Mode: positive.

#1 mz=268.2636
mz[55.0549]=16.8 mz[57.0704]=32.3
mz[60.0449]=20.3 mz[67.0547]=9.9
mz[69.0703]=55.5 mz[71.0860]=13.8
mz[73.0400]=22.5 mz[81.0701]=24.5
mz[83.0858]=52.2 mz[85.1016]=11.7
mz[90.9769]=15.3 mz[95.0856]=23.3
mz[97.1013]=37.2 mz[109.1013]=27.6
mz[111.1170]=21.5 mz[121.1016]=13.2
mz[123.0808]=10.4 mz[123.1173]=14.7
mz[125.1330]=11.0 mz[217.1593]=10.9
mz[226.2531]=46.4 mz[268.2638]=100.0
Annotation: Ion formula C17H34NO+; adduct and structure open. Estimated probability 0.99. Retention time: 265 s.

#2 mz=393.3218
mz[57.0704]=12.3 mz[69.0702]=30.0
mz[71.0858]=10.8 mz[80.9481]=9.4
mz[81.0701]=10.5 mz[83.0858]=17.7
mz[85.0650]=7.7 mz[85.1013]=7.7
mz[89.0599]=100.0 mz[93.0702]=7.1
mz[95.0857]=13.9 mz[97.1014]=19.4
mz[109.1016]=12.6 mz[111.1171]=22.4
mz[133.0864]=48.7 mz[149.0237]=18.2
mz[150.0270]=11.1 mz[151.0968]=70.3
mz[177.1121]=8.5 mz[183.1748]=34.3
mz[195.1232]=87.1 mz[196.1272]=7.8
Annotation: Likely formula C21H44O6 ([M+H]+, ion C21H45O6+). Estimated probability 0.97. Retention time: 293 s.

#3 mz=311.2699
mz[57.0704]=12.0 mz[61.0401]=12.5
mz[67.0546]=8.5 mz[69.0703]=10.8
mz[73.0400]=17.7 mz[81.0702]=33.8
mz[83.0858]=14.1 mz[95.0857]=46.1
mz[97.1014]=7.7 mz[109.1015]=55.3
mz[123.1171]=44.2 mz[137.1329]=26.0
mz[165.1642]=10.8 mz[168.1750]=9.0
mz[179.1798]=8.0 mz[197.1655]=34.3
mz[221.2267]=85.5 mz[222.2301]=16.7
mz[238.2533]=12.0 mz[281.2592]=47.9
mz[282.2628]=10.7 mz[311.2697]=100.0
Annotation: Assigned ions: 281.2592 C17H33N2O+, 221.2267 C16H29+, 109.1015 C8H13+, 95.0857 C7H11+. Ion formula C18H35N2O2+; adduct and structure open. Estimated probability 0.96. Retention time: 291 s.

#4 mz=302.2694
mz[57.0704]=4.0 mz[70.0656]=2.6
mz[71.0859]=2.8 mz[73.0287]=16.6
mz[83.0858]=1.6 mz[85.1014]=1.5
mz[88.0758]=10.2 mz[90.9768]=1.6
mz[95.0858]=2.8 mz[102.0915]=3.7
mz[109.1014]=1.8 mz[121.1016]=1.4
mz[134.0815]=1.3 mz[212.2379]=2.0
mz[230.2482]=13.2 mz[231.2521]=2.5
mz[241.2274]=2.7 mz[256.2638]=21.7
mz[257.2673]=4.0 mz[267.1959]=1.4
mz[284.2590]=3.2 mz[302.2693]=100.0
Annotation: Assigned ions: 256.2638 C16H34NO+, 230.2482 C14H32NO+, 102.0915 C5H12NO+, 88.0758 C4H10NO+, 73.0287 C3H5O2+, 57.0704 C4H9+. Likely formula C17H35NO3 ([M+H]+, ion C17H36NO3+). Estimated probability 0.73. Retention time: 265 s.

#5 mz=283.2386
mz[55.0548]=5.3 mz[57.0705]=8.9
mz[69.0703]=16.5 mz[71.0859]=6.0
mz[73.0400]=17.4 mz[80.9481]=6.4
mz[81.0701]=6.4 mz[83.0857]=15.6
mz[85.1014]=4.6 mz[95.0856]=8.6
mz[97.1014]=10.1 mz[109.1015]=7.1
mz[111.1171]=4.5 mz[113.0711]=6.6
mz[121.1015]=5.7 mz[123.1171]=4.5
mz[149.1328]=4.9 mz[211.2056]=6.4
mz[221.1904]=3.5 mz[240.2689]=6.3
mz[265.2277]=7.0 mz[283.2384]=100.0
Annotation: Fragments: 97.1014 C7H13+, 83.0857 C6H11+, 73.0400 C2H5N2O+, 69.0703 C5H9+. The ion is best explained as C16H31N2O2+. Retention time: 282 s.

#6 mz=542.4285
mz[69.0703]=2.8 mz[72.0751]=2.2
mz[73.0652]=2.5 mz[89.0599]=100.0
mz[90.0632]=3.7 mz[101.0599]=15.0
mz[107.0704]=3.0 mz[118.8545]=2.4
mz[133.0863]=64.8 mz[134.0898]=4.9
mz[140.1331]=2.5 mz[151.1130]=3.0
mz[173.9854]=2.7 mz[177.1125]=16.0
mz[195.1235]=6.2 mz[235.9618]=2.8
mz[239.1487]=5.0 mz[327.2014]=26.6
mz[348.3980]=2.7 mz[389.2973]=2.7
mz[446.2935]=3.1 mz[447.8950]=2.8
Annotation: Likely formula C27H56O9 ([M+NH4]+, ion C27H60NO9+). Class: Organooxygen compounds. Estimated probability 0.94. Retention time: 279 s.
Ranked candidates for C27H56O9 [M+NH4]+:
CCCCCCCCCCCOCCOCCOCCOCCOCCOCCOCCOCCO: 18%
CCCCCCCCCC(C)OCCOCCOCCOCCOCCOCCOCCOCCO (in silico): 10%
CCCCCCCCC(CC)OCCOCCOCCOCCOCCOCCOCCOCCO (in silico): 4%
something else: 68%

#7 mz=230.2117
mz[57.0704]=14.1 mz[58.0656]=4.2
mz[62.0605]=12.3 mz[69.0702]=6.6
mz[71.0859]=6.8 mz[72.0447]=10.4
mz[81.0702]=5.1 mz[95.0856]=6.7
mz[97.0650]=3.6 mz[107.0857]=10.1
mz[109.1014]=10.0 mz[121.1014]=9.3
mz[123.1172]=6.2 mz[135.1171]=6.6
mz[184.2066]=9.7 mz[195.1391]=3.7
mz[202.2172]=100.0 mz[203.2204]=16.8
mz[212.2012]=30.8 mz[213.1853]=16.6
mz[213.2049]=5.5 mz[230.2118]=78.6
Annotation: Fragments: 212.2012 C13H26NO+, 202.2172 C12H28NO+. Ion formula C13H28NO2+; adduct and structure open. Estimated probability 0.94. Retention time: 285 s.

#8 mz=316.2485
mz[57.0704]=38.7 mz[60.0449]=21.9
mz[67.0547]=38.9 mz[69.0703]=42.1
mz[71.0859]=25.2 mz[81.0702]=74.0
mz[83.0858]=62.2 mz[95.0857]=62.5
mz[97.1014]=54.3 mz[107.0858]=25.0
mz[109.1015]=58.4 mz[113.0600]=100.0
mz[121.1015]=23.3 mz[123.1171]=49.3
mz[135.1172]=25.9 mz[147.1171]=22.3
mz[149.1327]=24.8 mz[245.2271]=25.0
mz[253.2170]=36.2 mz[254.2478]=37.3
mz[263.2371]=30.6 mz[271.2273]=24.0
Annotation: Ion formula C17H34NO4+; adduct and structure open. Estimated probability 1.00. Retention time: 275 s.

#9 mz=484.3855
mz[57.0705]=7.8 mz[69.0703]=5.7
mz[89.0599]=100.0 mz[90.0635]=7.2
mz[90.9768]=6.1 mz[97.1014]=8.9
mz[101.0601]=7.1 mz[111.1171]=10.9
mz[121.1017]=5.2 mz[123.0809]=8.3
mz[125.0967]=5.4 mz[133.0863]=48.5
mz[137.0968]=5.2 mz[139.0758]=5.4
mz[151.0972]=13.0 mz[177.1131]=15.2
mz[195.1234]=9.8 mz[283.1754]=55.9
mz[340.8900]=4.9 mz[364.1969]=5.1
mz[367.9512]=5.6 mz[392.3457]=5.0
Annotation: Likely formula C24H50O8 ([M+NH4]+, ion C24H54NO8+). Estimated probability 0.93. Retention time: 270 s.
Ranked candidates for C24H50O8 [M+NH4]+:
OCCCCCCCCCCCCOCCOCCOCCOCCOCCOCCO: 26%
CCCCCCCCCCC(O)COCCOCCOCCOCCOCCOCCO: 6%
something else: 68%

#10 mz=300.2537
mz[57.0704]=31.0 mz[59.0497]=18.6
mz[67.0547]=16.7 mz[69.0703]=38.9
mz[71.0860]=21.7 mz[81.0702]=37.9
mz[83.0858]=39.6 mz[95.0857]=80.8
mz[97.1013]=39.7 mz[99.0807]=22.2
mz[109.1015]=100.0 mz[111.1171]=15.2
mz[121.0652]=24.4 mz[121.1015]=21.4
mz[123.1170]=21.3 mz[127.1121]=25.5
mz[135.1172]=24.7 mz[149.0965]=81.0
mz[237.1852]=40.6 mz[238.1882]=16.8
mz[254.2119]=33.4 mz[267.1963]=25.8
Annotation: Assigned ions: 237.1852 C15H25O2+, 149.0965 C10H13O+, 109.1015 C8H13+, 97.1013 C7H13+, 95.0857 C7H11+, 83.0858 C6H11+. Ion formula C17H34NO3+; adduct and structure open. Estimated probability 0.99. Retention time: 272 s.

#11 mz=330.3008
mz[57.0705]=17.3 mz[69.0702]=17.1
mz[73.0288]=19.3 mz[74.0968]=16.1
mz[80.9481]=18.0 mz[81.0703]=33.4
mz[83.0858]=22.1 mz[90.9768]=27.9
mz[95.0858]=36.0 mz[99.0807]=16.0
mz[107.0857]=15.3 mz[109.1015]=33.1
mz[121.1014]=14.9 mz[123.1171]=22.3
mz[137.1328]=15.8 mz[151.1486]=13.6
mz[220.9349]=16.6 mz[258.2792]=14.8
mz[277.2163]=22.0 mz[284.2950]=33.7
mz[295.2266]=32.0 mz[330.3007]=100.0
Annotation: Fragment formulas: 284.2950 C18H38NO+, 123.1171 C9H15+, 109.1015 C8H13+, 95.0858 C7H11+, 83.0858 C6H11+, 81.0703 C6H9+. Ion formula C19H40NO3+; adduct and structure open. Estimated probability 0.96. Retention time: 295 s.

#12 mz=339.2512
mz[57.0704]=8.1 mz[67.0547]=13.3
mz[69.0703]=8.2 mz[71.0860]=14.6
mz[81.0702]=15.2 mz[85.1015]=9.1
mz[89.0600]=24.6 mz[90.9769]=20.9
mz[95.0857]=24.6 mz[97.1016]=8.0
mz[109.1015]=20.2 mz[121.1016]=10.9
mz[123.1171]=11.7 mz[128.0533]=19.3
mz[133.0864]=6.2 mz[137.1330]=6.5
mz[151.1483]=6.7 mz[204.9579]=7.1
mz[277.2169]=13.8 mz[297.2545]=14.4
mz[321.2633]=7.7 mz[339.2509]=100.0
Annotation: Ion formula C18H36NaO4+; adduct and structure open. This ion alone may not settle the call. Estimated probability 0.91. Retention time: 308 s.

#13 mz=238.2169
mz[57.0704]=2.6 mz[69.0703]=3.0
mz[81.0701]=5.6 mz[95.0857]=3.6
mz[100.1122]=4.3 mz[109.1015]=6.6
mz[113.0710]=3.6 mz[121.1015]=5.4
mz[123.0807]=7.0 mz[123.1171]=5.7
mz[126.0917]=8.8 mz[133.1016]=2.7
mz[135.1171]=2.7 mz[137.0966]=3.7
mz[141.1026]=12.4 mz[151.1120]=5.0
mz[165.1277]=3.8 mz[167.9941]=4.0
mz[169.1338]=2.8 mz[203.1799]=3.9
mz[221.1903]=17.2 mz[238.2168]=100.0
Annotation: Fragments: 221.1903 C15H25O+, 126.0917 C7H12NO+, 123.1171 C9H15+, 123.0807 C8H11O+, 109.1015 C8H13+, 81.0701 C6H9+. Ion formula C15H28NO+; adduct and structure open. Estimated probability 0.98. Retention time: 283 s.

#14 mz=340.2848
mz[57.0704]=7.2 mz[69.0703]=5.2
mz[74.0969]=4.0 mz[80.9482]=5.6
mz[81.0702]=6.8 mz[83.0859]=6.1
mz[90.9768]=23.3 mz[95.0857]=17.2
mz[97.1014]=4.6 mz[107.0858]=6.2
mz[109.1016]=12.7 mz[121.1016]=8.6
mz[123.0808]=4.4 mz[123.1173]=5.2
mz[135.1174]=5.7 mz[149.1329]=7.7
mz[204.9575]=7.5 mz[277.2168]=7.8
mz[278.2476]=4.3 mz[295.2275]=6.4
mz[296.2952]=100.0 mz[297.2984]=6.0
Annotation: Main product ions: 296.2952 C19H38NO+, 277.2168 C18H29O2+, 149.1329 C11H17+, 121.1016 C9H13+, 109.1016 C8H13+, 95.0857 C7H11+. Ion formula C20H38NO3+; adduct and structure open. Estimated probability 1.00. Retention time: 313 s.

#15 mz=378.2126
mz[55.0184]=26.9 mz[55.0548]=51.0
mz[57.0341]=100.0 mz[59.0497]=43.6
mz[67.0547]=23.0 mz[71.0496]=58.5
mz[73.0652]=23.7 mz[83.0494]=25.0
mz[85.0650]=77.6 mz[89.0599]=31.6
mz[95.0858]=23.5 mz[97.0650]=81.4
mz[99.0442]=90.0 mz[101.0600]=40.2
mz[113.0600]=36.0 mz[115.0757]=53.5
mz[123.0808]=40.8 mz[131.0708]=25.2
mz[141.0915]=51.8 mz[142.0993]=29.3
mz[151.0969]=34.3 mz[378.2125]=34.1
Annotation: Ion formula C17H32NO8+; adduct and structure open. Estimated probability 0.91. Retention time: 301 s.
Ranked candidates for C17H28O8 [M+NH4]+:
C(OCC(COCC1CO1)(COCC1CO1)COCC1CO1)C1CO1: 23%
something else: 77%

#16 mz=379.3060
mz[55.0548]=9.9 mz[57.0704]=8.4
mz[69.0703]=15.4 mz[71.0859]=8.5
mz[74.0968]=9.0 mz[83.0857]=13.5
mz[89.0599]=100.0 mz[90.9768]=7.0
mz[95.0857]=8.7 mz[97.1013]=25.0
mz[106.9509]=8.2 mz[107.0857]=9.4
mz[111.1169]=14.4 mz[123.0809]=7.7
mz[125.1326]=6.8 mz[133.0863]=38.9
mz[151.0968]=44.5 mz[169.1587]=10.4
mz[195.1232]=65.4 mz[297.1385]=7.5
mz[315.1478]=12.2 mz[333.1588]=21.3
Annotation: Likely formula C20H42O6 ([M+H]+, ion C20H43O6+). Estimated probability 0.95. Retention time: 273 s.
Ranked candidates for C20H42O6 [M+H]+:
OCCCCCCCCCCCCOCCOCCOCCOCCO: 24%
something else: 76%

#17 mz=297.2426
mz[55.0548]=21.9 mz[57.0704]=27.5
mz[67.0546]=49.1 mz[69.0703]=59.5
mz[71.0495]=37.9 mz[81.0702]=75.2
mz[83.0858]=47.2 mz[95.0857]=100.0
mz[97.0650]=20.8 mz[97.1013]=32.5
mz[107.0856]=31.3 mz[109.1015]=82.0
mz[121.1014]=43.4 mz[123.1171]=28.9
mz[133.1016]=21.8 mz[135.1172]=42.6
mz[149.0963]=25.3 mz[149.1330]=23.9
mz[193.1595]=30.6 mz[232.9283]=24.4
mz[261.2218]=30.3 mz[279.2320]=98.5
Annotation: Ion formula C18H33O3+; adduct and structure open. Estimated probability 1.00. Retention time: 289 s.

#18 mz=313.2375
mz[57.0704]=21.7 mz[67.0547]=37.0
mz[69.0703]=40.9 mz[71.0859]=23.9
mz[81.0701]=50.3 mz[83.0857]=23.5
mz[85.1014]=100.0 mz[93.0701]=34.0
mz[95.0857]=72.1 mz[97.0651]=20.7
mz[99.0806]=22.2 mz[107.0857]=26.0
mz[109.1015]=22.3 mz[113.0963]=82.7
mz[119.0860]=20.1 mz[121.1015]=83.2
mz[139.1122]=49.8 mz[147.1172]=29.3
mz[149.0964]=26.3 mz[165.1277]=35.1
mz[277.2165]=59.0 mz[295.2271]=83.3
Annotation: Ion formula C18H33O4+; adduct and structure open. Estimated probability 0.99. Retention time: 267 s.

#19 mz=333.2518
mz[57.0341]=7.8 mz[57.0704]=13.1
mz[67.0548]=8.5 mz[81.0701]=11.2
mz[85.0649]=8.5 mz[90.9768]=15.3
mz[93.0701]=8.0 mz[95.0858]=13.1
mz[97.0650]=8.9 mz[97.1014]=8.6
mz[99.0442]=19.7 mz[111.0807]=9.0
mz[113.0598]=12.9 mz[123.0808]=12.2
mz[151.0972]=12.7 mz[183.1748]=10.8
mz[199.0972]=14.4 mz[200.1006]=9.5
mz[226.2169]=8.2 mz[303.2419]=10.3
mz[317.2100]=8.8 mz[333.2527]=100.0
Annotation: Ion formula C18H34N2NaO2+; adduct and structure open. This ion alone may not settle the call. Estimated probability 0.96. Retention time: 292 s.

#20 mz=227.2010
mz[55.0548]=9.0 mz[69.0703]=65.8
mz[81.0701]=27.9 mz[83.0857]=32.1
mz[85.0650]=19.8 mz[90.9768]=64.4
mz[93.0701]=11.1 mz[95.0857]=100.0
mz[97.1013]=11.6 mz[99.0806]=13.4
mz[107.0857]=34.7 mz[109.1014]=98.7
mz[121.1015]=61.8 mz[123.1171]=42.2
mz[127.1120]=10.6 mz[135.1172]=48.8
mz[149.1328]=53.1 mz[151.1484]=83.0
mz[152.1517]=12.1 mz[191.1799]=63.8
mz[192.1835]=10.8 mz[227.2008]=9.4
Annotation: Peaks explained: 151.1484 C11H19+, 109.1014 C8H13+, 95.0857 C7H11+. Ion formula C14H27O2+; adduct and structure open. Estimated probability 1.00. Retention time: 291 s.

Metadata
MS platform: Q Exactive
Run type: blank
Data set: U19 T1000 Serum Untargeted Metabolomics
